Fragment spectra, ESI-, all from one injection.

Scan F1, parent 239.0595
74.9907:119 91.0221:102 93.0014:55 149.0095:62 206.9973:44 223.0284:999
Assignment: Level 4: C8H16O6S | [M-H]-.
Peak assignments: 223.0284: C7H11O6S- (loss of CH4); 149.0095: C4H5O6- (loss of C4H10S); 93.0014: C2H5O2S-; 91.0221: C3H7OS-; 74.9907: C2H3OS-

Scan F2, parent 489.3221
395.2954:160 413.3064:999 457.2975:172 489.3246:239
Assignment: The ion is C29H45O6-. Class: Steroids and steroid derivatives. Confidence 1.00.
Peak assignments: 489.3246: C29H45O6- precursor; 457.2975: C28H41O5- (loss of CH4O); 413.3064: C27H41O3- (loss of C2H4O3); 395.2954: C27H39O2- (loss of C2H6O4)

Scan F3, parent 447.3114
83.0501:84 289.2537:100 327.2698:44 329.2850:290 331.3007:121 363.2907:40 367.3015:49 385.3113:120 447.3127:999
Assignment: Likely formula C27H44O5 ([M-H]-, ion C27H43O5-). Confidence 0.98.
Peak assignments: 447.3127: C27H43O5- precursor; 385.3113: C26H41O2- (loss of CH2O3); 367.3015: C26H39O- (loss of CH4O4); 363.2907: C23H39O3- (loss of C4H4O2); 331.3007: C23H39O-; 329.2850: C23H37O-; 327.2698: C23H35O-; 289.2537: C20H33O-; 83.0501: C5H7O-

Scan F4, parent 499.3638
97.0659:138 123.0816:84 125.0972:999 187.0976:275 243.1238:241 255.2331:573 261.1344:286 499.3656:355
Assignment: The ion is C28H51O7-. Class: Glycerolipids. Confidence 1.00.
Peak assignments: 499.3656: C28H51O7- precursor; 261.1344: C12H21O6-; 255.2331: C16H31O2-; 243.1238: C12H19O5-; 187.0976: C9H15O4-; 125.0972: C8H13O-; 123.0816: C8H11O-; 97.0659: C6H9O-

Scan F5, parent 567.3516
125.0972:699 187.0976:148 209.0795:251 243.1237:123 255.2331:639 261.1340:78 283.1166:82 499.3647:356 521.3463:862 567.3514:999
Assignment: The ion is C29H52NaO9-. Class: Glycerolipids. This ion alone may not settle the call. Confidence 0.93.
Peak assignments: 567.3514: C29H52NaO9- precursor; 521.3463: C28H50NaO7- (loss of CH2O2); 499.3647: C28H51O7- (loss of CHNaO2); 283.1166: C12H20NaO6-; 261.1340: C12H21O6-; 255.2331: C16H31O2-; 243.1237: C12H19O5-; 209.0795: C9H14NaO4-; 187.0976: C9H15O4-; 125.0972: C8H13O-
